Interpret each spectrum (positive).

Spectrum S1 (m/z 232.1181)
strong (>30%): 125.0964 [C8H13O+] 169.0862 [C9H13O3+]
medium (5-30%): 127.0394 [C6H7O3+] 127.0757 [C7H11O2+] 151.0754 [C9H11O2+] 155.0707 [C8H11O3+] 161.0599 [C10H9O2+] 179.0703 [C10H11O3+] 197.0820 [C10H13O4+] 215.0917 [C10H15O5+]
Assignment: Composition C10H18NO5+; not identified further. Confidence 1.00. Retention 64 s.

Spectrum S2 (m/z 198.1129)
strong (>30%): 152.1072 [C9H14NO+] 156.0657 [C7H10NO3+] 170.1178 [C9H16NO2+] 198.1132 [C10H16NO3+ precursor]
medium (5-30%): 86.0967 [C5H12N+] 95.0858 [C7H11+] 110.0603 [C6H8NO+] 111.0805 [C7H11O+] 123.0806 139.0757 [C8H11O2+]
Assignment: Likely formula C10H15NO3 ([M+H]+, ion C10H16NO3+). Class: Carboxylic acids and derivatives. Confidence 0.71. Retention 114 s.
Possible structures for C10H15NO3 [M+H]+ (probability): 1,3-octadienoylglycine, CCCCC=CC(C=O)=NCC(=O)O 0.30; other 0.70

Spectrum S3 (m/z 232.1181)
strong (>30%): 123.0808 155.0705 [C8H11O3+] 169.0863 [C9H13O3+]
medium (5-30%): 97.0649 [C6H9O+] 101.0598 [C5H9O2+] 109.0649 [C7H9O+] 121.1016 [C9H13+] 125.0968 [C8H13O+] 179.1077 215.0920 [C10H15O5+]
Assignment: Likely formula C10H14O5 ([M+NH4]+, ion C10H18NO5+). Confidence 0.98. Retention 151 s.
Possible structures for C10H14O5 [M+NH4]+ (probability): cantharidic acid, CC1(C(=O)O)C2CCC(O2)C1(C)C(=O)O 0.15; other 0.85

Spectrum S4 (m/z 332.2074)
strong (>30%): 95.0492 [C6H7O+] 97.0649 [C6H9O+] 99.0443 [C5H7O2+] 101.0599 [C5H9O2+] 109.0651 [C7H9O+] 111.0804 [C7H11O+] 115.0758 [C6H11O2+] 123.0808 139.0753 [C8H11O2+] 169.0860 [C9H13O3+]
Assignment: Composition C16H30NO6+; not identified further. Confidence 0.97. Retention 153 s.

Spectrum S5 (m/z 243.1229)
strong (>30%): 97.0649 [C6H9O+] 111.0443 [C6H7O2+] 113.0599 [C6H9O2+] 115.0757 [C6H11O2+] 121.1014 [C9H13+] 123.0806 137.0966 [C9H13O+] 165.0915 [C10H13O2+] 167.1068 [C10H15O2+]
medium (5-30%): 169.0859 [C9H13O3+]
Assignment: Likely formula C12H18O5 ([M+H]+, ion C12H19O5+). Confidence 0.85. Retention 161 s.

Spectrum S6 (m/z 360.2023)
strong (>30%): 97.0650 [C6H9O+] 99.0442 [C5H7O2+] 105.0336 [C7H5O+] 123.0806 163.0755 [C10H11O2+]
medium (5-30%): 85.0287 [C4H5O2+] 101.0599 [C5H9O2+] 109.0648 [C7H9O+] 113.0599 [C6H9O2+] 139.0753 [C8H11O2+]
Assignment: Formula C17H26O7 ([M+NH4]+), rings plus double bonds: 5. No structure assigned. Retention 207 s.

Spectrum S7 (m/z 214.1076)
strong (>30%): 123.0807 179.0706 [C10H11O3+] 197.0814 [C10H13O4+]
medium (5-30%): 97.0649 [C6H9O+] 99.0440 [C5H7O2+] 109.1013 [C8H13+] 111.0808 [C7H11O+] 121.1014 [C9H13+] 137.0601 [C8H9O2+] 180.0738
Assignment: Composition C10H16NO4+; not identified further. Confidence 1.00. Retention 213 s.

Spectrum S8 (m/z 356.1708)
strong (>30%): 179.0706 [C10H11O3+] 275.1280 [C16H19O4+] 303.1232 [C17H19O5+]
medium (5-30%): 125.0603 [C7H9O2+] 153.0914 [C9H13O2+] 155.0701 [C8H11O3+] 169.0865 [C9H13O3+] 180.0738 261.1127 [C15H17O4+] 304.1267
Assignment: Likely formula C17H22O7 ([M+NH4]+, ion C17H26NO7+). Confidence 0.96. Retention 235 s.

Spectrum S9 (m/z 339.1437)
strong (>30%): 179.0707 [C10H11O3+]
medium (5-30%): 97.0648 [C6H9O+] 123.0811 125.0599 [C7H9O2+] 155.0701 [C8H11O3+] 209.0788 229.1223 [C15H17O2+] 261.1131 [C15H17O4+] 275.1283 [C16H19O4+] 303.1219
Assignment: Composition C17H23O7+; not identified further. This ion alone may not settle the call. Confidence 0.92. Retention 235 s.

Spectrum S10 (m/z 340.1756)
strong (>30%): 123.0807 261.1486 [C16H21O3+] 263.1277 [C15H19O4+] 287.1280 [C17H19O4+]
medium (5-30%): 97.0652 [C6H9O+] 217.1230 [C14H17O2+] 219.1019 [C13H15O3+] 245.1172 [C15H17O3+] 259.1342 [C16H19O3+] 263.0925 [C14H15O5+]
Assignment: Likely formula C17H22O6 ([M+NH4]+, ion C17H26NO6+). Confidence 0.98. Retention 252 s.

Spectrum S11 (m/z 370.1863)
strong (>30%): 233.0816 261.1129 [C15H17O4+] 275.1274 [C16H19O4+] 303.1231 [C17H19O5+]
medium (5-30%): 97.0647 [C6H9O+] 123.0807 205.0855 [C12H13O3+] 265.1076 [C14H17O5+] 304.1256 335.1492 [C18H23O6+]
Assignment: Likely formula C18H24O7 ([M+NH4]+, ion C18H28NO7+). Confidence 0.98. Retention 258 s.

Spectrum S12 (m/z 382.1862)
strong (>30%): 305.1385 [C17H21O5+]
medium (5-30%): 123.0806 193.0866 [C11H13O3+] 259.1329 [C16H19O3+] 287.1274 [C17H19O4+] 306.1418
weak (<5%): 97.0650 137.0592 [C8H9O2+] 179.0705 [C10H11O3+] 277.1428
Assignment: Likely formula C19H24O7 ([M+NH4]+, ion C19H28NO7+). Confidence 0.97. Retention 259 s.

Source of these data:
Organism or sample type: Homo sapiens
Mass spectrometer: Q Exactive
Study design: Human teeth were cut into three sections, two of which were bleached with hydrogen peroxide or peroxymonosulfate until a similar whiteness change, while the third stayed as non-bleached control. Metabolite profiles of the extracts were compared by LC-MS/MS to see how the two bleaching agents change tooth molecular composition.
This injection: material: tooth crown (enamel and dentin); treatment: peroxymonosulfate bleaching; method: C18 LC-MS/MS positive mode DDA, Q Exactive
Dataset: phase 3 300 human teeth samples
Tags: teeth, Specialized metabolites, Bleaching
